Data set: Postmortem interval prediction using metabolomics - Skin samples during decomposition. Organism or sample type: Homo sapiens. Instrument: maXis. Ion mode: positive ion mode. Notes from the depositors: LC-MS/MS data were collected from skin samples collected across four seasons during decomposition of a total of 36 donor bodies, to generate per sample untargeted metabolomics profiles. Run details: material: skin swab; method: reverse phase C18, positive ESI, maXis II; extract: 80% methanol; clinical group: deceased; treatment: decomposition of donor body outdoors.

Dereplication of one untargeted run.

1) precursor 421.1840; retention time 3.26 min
105.033:17[C7H5O+] 149.060:100[C9H9O2+] 150.063:10 211.096:79[C11H15O4+] 212.099:10
Interpretation: Ion formula C22H29O8+; adduct and structure open. Class: Benzene and substituted derivatives. (p = 1.00)

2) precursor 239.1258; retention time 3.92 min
105.034:19[C7H5O+ (C6H14O3 lost)] 106.038:3 163.075:100[C10H11O2+ (C3H8O2 lost)] 164.079:12 239.129:3[C13H19O4+ precursor]
Interpretation: Likely formula C13H18O4 ([M+H]+, ion C13H19O4+). (p = 1.00).
Structure candidates for C13H18O4 [M+H]+, most likely first: 1-(2-hydroxypropoxy)propan-2-yl benzoate, CC(O)COCC(C)OC(=O)c1ccccc1 0.30; 3-(3-hydroxypropoxy)propyl benzoate, O=C(OCCCOCCCO)c1ccccc1 0.12; 2-(2-hydroxypropoxy)propyl benzoate, CC(O)COC(C)COC(=O)c1ccccc1 0.06; 1-(1-hydroxypropan-2-yloxy)propan-2-yl benzoate, CC(CO)OCC(C)OC(=O)c1ccccc1 0.06; 2-(1-hydroxypropan-2-yloxy)propyl benzoate, CC(CO)OC(C)COC(=O)c1ccccc1 0.03; none of these 0.43

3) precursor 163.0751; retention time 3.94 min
91.057:2 105.034:40[C7H5O+ (C3H6O lost)] 106.040:3 163.076:100[C10H11O2+ precursor]
Interpretation: Ion formula C10H11O2+; adduct and structure open. Possibly formed in the source. (p = 1.00)

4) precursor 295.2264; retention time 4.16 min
95.088:6 99.067:10 99.082:15[C6H11O+ (C12H20O2 lost)] 107.086:7[C8H11+ (C10H20O3 lost)] 109.102:6[C8H13+ (C10H18O3 lost)] 113.096:9[C7H13O+ (C11H18O2 lost)] 125.098:6 139.075:7[C8H11O2+ (C10H20O lost)] 139.113:7[C9H15O+ (C9H16O2 lost)] 151.109:24 163.113:12[C11H15O+ (C7H16O2 lost)] 165.125:7 177.125:6 179.148:15 189.112:24 193.119:9 193.160:7[C13H21O+ (C5H10O2 lost)] 259.204:18[C18H27O+ (2 H2O lost)] 277.166:12 277.214:100[C18H29O2+ (H2O lost)] 278.221:13 295.224:88[C18H31O3+ precursor]
Interpretation: Ion formula C18H31O3+; adduct and structure open. (p = 1.00)

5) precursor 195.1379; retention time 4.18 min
81.047:6 83.085:15[C6H11+ (C6H8O2 lost)] 91.054:12[C7H7+ (C5H12O2 lost)] 93.069:28[C7H9+ (C5H10O2 lost)] 97.059:7 97.072:7 105.067:8 106.073:9 111.079:9[C7H11O+ (C5H8O lost)] 121.101:9[C9H13+ (C3H6O2 lost)] 131.092:11 133.103:25[C10H13+ (C2H6O2 lost)] 135.121:14 136.110:6 139.067:7 149.132:37[C11H17+ (CH2O2 lost)] 159.093:6 159.118:8[C12H15+ (2 H2O lost)] 177.121:8 178.128:6 179.103:7 195.136:100[C12H19O2+ precursor]
Interpretation: Ion formula C12H19O2+; adduct and structure open. (p = 0.99).
Structure candidates for C12H18O2 [M+H]+, most likely first: Cnidilide, CCCCC1OC(=O)C2C=CCCC12 0.10; 10,10-dimethyl-2-oxatricyclo[6.3.0.01,5]undecan-3-one, CC1(C)CC2CCC3CC(=O)OC32C1 0.06; C=C(C)C1CC=C(C)C(OC(C)=O)C1 0.05; 8-[(Z)-pent-2-enyl]-2-oxabicyclo[3.2.1]octan-3-one, CCC=CCC1C2CCC1OC(=O)C2 0.03; none of these 0.76

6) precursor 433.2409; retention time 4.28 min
97.099:8 125.095:8[C8H13O+] 143.099:3 171.100:10[C9H15O3+] 189.076:2 189.113:28[C9H17O4+] 227.041:3 227.126:60[C12H19O4+] 228.133:9 245.045:3 245.137:100[C12H21O5+ (C9H16O4 lost)] 246.137:13 261.110:4 375.226:2 397.171:3 397.221:16[C21H33O7+ (2 H2O lost)] 399.207:3 399.237:2 415.117:2 415.229:33[C21H35O8+ (H2O lost)] 416.233:10 431.199:3
Interpretation: Ion formula probably C21H37O9+.

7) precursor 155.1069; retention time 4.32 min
95.087:11[C7H11+ (C2H4O2 lost)] 109.044:3 109.100:100[C8H13+ (CH2O2 lost)] 110.094:5 110.106:5 137.057:4 137.095:21[C9H13O+ (H2O lost)] 155.108:62[C9H15O2+ precursor]
Interpretation: Likely formula C9H14O2 ([M+H]+, ion C9H15O2+). (p = 0.97).
Structure candidates for C9H14O2 [M+H]+, most likely first: 2-nonen-4-olide, CCCCCC1C=CC(=O)O1 0.43; 2-butan-2-yl-2,3-dihydropyran-6-one, CCC(C)C1CC=CC(=O)O1 0.05; 2-butyl-3-methyl-2H-furan-5-one, CCCCC1OC(=O)C=C1C 0.03; none of these 0.49

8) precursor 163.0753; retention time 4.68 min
85.063:11 105.034:84[C7H5O+ (C3H6O lost)] 106.045:14 107.068:9 107.088:11 131.978:7 163.076:100[C10H11O2+ precursor]
Interpretation: Ion formula C10H11O2+; adduct and structure open. Possibly formed in the source. (p = 0.98)

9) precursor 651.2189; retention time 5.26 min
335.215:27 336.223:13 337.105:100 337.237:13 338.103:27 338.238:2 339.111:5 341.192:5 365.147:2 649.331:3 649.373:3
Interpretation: Ion formula C36H36NaO10+; adduct and structure open. (p = 0.98)

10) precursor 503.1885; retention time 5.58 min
97.068:2 99.047:3 105.032:7[C7H5O+] 149.015:4 149.059:100[C9H9O2+] 150.065:12 193.087:27[C11H13O3+] 194.090:4 262.111:3 293.103:32[C15H17O6+] 294.078:2 294.107:3 337.124:19[C24H17O2+ (C2H14O8 lost)] 338.139:5 501.318:6
Interpretation: Likely formula C26H30O10 ([M+H]+, ion C26H31O10+). (p = 0.96).
Structure candidates for C26H30O10 [M+H]+, most likely first: O=C(CCC(=O)OCCOCCOC(=O)c1ccccc1)OCCOCCOC(=O)c1ccccc1 (in silico) 0.22; none of these 0.78

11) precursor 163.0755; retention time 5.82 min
105.033:44[C7H5O+ (C3H6O lost)] 106.038:2 163.075:100[C10H11O2+ precursor]
Interpretation: Ion formula C10H11O2+; adduct and structure open. Possibly formed in the source. (p = 1.00)

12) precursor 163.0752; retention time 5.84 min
104.998:3 105.035:31[C7H5O+ (C3H6O lost)] 163.075:100[C10H11O2+ precursor]
Interpretation: Ion formula C10H11O2+; adduct and structure open. Possibly formed in the source. (p = 1.00)

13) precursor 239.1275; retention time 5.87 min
105.033:15[C7H5O+ (C6H14O3 lost)] 109.103:2 111.085:5 117.092:20[C6H13O2+ (C7H6O2 lost)] 163.037:6 163.077:100[C10H11O2+ (C3H8O2 lost)] 163.105:5 164.081:14 179.101:6 181.091:8 181.123:7[C11H17O2+ (C2H2O2 lost)] 195.161:6 239.127:6[C13H19O4+ precursor]
Interpretation: Likely formula C13H18O4 ([M+H]+, ion C13H19O4+). Class: Benzene and substituted derivatives. (p = 0.96).
Structure candidates for C13H18O4 [M+H]+, most likely first: 1-(2-hydroxypropoxy)propan-2-yl benzoate, CC(O)COCC(C)OC(=O)c1ccccc1 0.30; 3-(3-hydroxypropoxy)propyl benzoate, O=C(OCCCOCCCO)c1ccccc1 0.12; 2-(2-hydroxypropoxy)propyl benzoate, CC(O)COC(C)COC(=O)c1ccccc1 0.06; 1-(1-hydroxypropan-2-yloxy)propan-2-yl benzoate, CC(CO)OCC(C)OC(=O)c1ccccc1 0.06; 2-(1-hydroxypropan-2-yloxy)propyl benzoate, CC(CO)OC(C)COC(=O)c1ccccc1 0.03; none of these 0.43

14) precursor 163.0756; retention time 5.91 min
91.036:2 104.981:1 105.034:45[C7H5O+ (C3H6O lost)] 106.039:4 163.075:100[C10H11O2+ precursor]
Interpretation: Ion formula C10H11O2+; adduct and structure open. Possibly formed in the source. (p = 1.00)

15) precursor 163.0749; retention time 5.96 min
105.034:48[C7H5O+ (C3H6O lost)] 106.037:3 163.075:100[C10H11O2+ precursor]
Interpretation: Ion formula C10H11O2+; adduct and structure open. Possibly formed in the source. (p = 0.95)

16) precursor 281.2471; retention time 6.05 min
83.088:22 95.081:18 97.101:41[C7H13+ (C11H20O2 lost)] 105.070:28[C8H9+ (C10H24O2 lost)] 111.119:20 125.133:19[C9H17+ (C9H16O2 lost)] 135.115:19[C10H15+ (C8H18O2 lost)] 139.108:20 149.134:18[C11H17+ (C7H16O2 lost)] 153.128:18[C10H17O+ (C8H16O lost)] 161.128:23 165.128:19[C11H17O+ (C7H16O lost)] 167.143:40[C11H19O+ (C7H14O lost)] 175.146:30 179.143:52[C12H19O+ (C6H14O lost)] 193.159:19[C13H21O+ (C5H12O lost)] 207.175:20[C14H23O+ (C4H10O lost)] 245.223:48 246.229:19 263.238:100[C18H31O+ (H2O lost)] 264.237:19 281.246:40[C18H33O2+ precursor]
Interpretation: Ion formula C18H33O2+; adduct and structure open. Class: Fatty Acyls. (p = 1.00)

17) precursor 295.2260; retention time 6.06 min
91.056:7 93.072:5 95.084:10[C7H11+] 99.071:5 107.087:12[C8H11+ (C10H20O3 lost)] 113.100:4 135.117:7[C10H15+ (C8H16O3 lost)] 151.108:4 161.131:4 163.113:3 179.143:38[C12H19O+ (C6H12O2 lost)] 180.142:10 189.110:5 231.200:5 232.201:4 241.165:4 259.204:9[C18H27O+ (2 H2O lost)] 277.216:100[C18H29O2+ (H2O lost)] 278.178:7 278.213:11 293.211:5 295.223:12
Interpretation: Likely formula C18H30O3 ([M+H]+, ion C18H31O3+). Class: Fatty Acyls. (p = 0.92)

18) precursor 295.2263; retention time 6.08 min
93.064:6 99.079:15[C6H11O+ (C12H20O2 lost)] 105.070:9[C8H9+ (C10H22O3 lost)] 107.086:4 109.101:5[C8H13+ (C10H18O3 lost)] 121.103:4 135.118:8[C10H15+ (C8H16O3 lost)] 149.137:5 151.103:7 161.130:10 165.125:4 167.107:6[C10H15O2+ (C8H16O lost)] 179.146:31 185.126:7 189.114:3 221.151:5 241.193:11[C18H25+ (3 H2O lost)] 259.204:7[C18H27O+ (2 H2O lost)] 277.216:100[C18H29O2+ (H2O lost)] 278.219:19 279.227:4 295.228:25[C18H31O3+ precursor]
Interpretation: Likely formula C18H30O3 ([M+H]+, ion C18H31O3+). (p = 0.90)

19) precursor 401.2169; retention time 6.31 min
123.009:8 141.019:8[C6H5O4+] 159.030:18[C6H7O5+] 163.072:7 169.013:40[C7H5O5+] 179.003:4 187.024:87[C7H7O6+] 188.028:14 215.019:97[C8H7O7+ (C12H26O lost)] 216.025:10 225.078:4[C11H13O5+ (C9H20O3 lost)] 243.088:28[C11H15O6+ (C9H18O2 lost)] 244.078:5 271.078:100[C12H15O7+ (C8H18O lost)] 272.090:12 299.110:9[C14H19O7+ (C6H14O lost)] 299.149:23[C15H23O6+ (C5H10O2 lost)] 300.138:6 300.157:6 327.141:7[C16H23O7+ (C4H10O lost)] 399.259:8 399.309:5
Interpretation: Likely formula C20H32O8 ([M+H]+, ion C20H33O8+). Class: Carboxylic acids and derivatives. (p = 0.96)

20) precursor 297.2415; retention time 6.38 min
95.087:3 109.103:4 121.101:3 123.117:2 141.128:5[C9H17O+ (C9H16O2 lost)] 153.126:3 169.125:4 169.157:9[C11H21O+ (C7H12O2 lost)] 183.138:100[C11H19O2+ (C7H14O lost)] 184.140:9 233.226:2 243.211:3 251.238:37[C17H31O+ (CH2O2 lost)] 252.239:6 261.220:4[C18H29O+ (2 H2O lost)] 279.231:48[C18H31O2+ (H2O lost)] 280.235:8 297.240:12[C18H33O3+ precursor]
Interpretation: Likely formula C18H32O3 ([M+H]+, ion C18H33O3+). (p = 0.83)
